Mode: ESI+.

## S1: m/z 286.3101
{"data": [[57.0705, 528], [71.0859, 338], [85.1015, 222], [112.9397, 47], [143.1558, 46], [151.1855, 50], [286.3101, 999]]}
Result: Ion formula C18H40NO+; adduct and structure open. Confidence 1.00. It comes off at 460 s.

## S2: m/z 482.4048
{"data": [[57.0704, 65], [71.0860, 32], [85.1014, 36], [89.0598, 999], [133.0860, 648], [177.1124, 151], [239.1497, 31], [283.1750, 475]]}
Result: Ion C25H56NO7+, likely [M+NH4]+ of C25H52O7; structure open. Confidence 0.92. It comes off at 444 s.
Structure candidates for C25H52O7 [M+NH4]+, most likely first: CCCCCCCCCCCCCOCCOCCOCCOCCOCCOCCO, p=0.28 | CCCCCCCCCCCC(C)OCCOCCOCCOCCOCCOCCO (in silico), p=0.06 | none of these, p=0.66

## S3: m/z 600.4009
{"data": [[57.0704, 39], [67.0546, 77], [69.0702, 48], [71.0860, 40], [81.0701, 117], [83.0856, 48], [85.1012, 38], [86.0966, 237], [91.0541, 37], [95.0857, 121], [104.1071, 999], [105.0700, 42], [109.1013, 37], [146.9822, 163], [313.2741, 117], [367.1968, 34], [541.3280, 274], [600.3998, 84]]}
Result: Assigned ions: 541.3280 C27H51NaO7P+, 104.1071 C5H14NO+, 86.0966 C5H12N+. Lipid LPC 22:1 (C30H60NO7P, [M+Na]+); chains and positions are not fixed. Confidence 0.91. It comes off at 463 s.

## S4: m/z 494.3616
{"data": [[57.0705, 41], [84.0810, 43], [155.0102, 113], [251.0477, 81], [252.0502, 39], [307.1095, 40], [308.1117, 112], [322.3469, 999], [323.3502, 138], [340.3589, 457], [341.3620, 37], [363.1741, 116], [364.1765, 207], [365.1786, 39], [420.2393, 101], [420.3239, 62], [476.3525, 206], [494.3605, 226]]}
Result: Level 3: C25H52NO6P | [M+H]+ | LPE O-20:1 or isomer. It comes off at 464 s.

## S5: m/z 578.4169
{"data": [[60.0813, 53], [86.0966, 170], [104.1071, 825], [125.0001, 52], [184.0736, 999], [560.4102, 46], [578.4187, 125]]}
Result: Level 3: LPC 22:1 | C30H60NO7P | [M+H]+. It comes off at 461 s.

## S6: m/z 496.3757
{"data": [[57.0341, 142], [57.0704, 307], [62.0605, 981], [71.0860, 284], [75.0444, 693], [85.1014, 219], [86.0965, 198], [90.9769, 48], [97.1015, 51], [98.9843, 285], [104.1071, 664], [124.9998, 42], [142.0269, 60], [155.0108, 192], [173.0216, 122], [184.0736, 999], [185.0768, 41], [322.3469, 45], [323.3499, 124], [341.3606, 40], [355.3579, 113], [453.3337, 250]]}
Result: Ion formula C25H55NO6P+; adduct and structure open. Class: Glycerophospholipids. Confidence 1.00. It comes off at 461 s.

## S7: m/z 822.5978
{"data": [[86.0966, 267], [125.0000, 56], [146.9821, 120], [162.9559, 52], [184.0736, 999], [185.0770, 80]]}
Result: Tentative composition C47H85NO8P+. It comes off at 453 s.

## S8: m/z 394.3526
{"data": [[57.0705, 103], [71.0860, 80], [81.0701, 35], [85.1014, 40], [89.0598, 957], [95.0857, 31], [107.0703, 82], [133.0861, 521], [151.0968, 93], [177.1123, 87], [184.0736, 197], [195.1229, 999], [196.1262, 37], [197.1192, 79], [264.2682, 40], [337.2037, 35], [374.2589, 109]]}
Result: Fragment formulas: 195.1229 C8H19O5+, 57.0705 C4H9+. Ion C21H48NO5+, likely [M+NH4]+ of C21H44O5; structure open. Confidence 0.96. It comes off at 447 s.
Structure candidates for C21H44O5 [M+NH4]+, most likely first: 2-[2-[2-(2-tridecoxyethoxy)ethoxy]ethoxy]ethanol, CCCCCCCCCCCCCOCCOCCOCCOCCO, p=0.13 | 2-[2-[2-(2-tridecan-7-yloxyethoxy)ethoxy]ethoxy]ethanol, CCCCCCC(CCCCCC)OCCOCCOCCOCCO, p=0.06 | CCCCCCCCCCCC(C)OCCOCCOCCOCCO (in silico), p=0.04 | none of these, p=0.77

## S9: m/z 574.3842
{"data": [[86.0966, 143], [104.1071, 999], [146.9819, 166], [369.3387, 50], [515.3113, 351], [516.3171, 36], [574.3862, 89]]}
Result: Fragments: 515.3113 C25H49NaO7P+, 146.9819 C2H5NaO4P+, 104.1071 C5H14NO+. Ion C28H58NNaO7P+, likely [M+Na]+ of C28H58NO7P; structure open. Confidence 1.00. It comes off at 454 s.

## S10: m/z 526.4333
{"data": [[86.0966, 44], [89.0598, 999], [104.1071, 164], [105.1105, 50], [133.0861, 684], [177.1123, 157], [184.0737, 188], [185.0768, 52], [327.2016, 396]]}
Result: Ion C27H60NO8+, likely [M+NH4]+ of C27H56O8; structure open. Confidence 0.96. It comes off at 444 s.
Structure candidates for C27H56O8 [M+NH4]+, most likely first: CCCCCCCCCCCCCOCCOCCOCCOCCOCCOCCOCCO, p=0.19 | CCCCCCCCCCCC(C)OCCOCCOCCOCCOCCOCCOCCO (in silico), p=0.10 | none of these, p=0.71

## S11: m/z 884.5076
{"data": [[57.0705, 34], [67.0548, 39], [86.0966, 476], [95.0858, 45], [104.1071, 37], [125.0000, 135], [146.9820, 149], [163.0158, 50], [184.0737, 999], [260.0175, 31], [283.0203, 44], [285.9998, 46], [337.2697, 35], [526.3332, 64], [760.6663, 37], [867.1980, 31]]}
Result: No confident match or formula. It comes off at 445 s.

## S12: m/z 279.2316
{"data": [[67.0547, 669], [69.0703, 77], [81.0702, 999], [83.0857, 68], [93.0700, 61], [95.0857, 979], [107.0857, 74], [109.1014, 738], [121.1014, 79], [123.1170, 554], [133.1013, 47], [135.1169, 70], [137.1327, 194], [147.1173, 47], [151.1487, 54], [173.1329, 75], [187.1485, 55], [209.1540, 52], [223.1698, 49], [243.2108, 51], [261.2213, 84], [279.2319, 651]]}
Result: Ion formula C18H31O2+; adduct and structure open. Confidence 1.00. It comes off at 450 s.

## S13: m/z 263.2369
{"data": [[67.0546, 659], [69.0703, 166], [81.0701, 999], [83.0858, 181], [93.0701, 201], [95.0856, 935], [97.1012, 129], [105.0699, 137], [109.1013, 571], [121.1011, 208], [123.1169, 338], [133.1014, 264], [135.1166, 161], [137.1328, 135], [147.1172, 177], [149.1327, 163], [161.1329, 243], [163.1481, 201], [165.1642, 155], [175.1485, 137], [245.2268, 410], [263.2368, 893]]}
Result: Peaks explained: 245.2268 C18H29+, 123.1169 C9H15+, 109.1013 C8H13+, 95.0856 C7H11+, 81.0701 C6H9+, 67.0546 C5H7+. Ion formula C18H31O+; adduct and structure open. Possibly formed in the source. Confidence 1.00. It comes off at 445 s.

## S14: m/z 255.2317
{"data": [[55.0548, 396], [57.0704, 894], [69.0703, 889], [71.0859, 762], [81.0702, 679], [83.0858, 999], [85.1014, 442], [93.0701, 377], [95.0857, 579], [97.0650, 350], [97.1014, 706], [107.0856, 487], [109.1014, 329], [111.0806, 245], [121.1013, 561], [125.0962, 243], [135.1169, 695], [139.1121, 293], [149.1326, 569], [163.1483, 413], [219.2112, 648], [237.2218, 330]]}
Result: Ion formula C16H31O2+; adduct and structure open. Confidence 1.00. It comes off at 462 s.

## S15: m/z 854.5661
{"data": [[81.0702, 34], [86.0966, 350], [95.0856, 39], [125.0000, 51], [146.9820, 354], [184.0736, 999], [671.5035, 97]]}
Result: Ion formula C48H82NNaO8P+; adduct and structure open. Class: Glycerophospholipids. This ion alone may not settle the call. Confidence 0.93. It comes off at 450 s.

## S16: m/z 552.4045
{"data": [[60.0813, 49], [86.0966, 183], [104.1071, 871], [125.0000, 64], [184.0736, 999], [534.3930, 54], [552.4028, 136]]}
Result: Lipid: LPC 20:0 (C28H58NO7P, [M+H]+). It comes off at 453 s.

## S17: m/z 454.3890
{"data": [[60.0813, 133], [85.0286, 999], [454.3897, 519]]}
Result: Lipid: CAR 20:1 (C27H51NO4, [M+H]+). It comes off at 449 s.

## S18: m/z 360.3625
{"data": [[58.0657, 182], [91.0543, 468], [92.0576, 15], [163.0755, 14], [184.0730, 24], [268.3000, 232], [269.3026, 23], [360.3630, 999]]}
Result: Assigned ions: 268.3000 C18H38N+, 91.0543 C7H7+, 58.0657 C3H8N+. Ion formula C25H46N+; adduct and structure open. Confidence 1.00. It comes off at 454 s.

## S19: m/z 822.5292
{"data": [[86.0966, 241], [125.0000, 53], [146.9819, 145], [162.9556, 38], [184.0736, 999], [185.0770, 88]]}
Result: Unassigned. It comes off at 461 s.

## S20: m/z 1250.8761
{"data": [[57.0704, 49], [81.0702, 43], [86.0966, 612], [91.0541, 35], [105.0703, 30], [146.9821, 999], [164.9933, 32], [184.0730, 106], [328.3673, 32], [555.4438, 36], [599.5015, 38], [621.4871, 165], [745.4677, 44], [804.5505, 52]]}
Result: No confident match or formula. It comes off at 456 s.

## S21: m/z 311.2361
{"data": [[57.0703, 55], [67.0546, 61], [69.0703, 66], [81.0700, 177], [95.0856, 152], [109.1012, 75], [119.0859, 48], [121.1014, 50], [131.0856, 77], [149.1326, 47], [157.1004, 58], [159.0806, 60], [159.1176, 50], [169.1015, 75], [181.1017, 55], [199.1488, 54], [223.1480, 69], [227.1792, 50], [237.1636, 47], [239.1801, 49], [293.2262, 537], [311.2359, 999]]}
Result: Ion formula C22H31O+; adduct and structure open. Confidence 0.99. It comes off at 467 s.

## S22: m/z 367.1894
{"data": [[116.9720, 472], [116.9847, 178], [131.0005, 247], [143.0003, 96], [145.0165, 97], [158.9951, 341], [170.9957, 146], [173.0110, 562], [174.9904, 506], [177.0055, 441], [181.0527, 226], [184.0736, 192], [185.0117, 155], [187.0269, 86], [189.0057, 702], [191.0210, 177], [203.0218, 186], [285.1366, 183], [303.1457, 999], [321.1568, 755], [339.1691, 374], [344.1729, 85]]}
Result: No confident match or formula. It comes off at 453 s.

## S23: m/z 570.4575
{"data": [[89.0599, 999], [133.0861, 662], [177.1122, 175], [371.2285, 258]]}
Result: Peaks explained: 371.2285 C16H35O9+, 177.1122 C8H17O4+, 133.0861 C6H13O3+, 89.0599 C4H9O2+. Ion C29H64NO9+, likely [M+NH4]+ of C29H60O9; structure open. Confidence 0.96. It comes off at 444 s.
Structure candidates for C29H60O9 [M+NH4]+, most likely first: CCCCCCCCCCCC(C)OCCOCCOCCOCCOCCOCCOCCOCCO, p=0.26 | CCCCCCCCCCCCCOCCOCCOCCOCCOCCOCCOCCOCCO, p=0.14 | CCCCCCCCCCC(CC)OCCOCCOCCOCCOCCOCCOCCOCCO (in silico), p=0.04 | CCCCCCC(CCCCCC)OCCOCCOCCOCCOCCOCCOCCOCCO (in silico), p=0.03 | none of these, p=0.53

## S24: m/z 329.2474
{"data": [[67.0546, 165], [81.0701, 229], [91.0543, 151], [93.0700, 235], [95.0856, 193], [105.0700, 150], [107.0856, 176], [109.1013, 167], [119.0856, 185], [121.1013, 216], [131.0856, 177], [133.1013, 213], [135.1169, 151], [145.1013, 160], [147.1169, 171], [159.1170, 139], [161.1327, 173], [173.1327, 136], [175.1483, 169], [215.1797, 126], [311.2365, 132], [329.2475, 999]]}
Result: Ion formula C22H33O2+; adduct and structure open. Confidence 1.00. It comes off at 465 s.

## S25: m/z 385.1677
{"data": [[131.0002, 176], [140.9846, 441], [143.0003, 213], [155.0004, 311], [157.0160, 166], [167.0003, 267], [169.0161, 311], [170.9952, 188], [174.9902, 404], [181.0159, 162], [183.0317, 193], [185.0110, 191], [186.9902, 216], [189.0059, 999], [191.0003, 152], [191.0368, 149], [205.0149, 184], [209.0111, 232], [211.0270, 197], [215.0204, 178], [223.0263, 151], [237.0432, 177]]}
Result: No annotation. It comes off at 465 s.
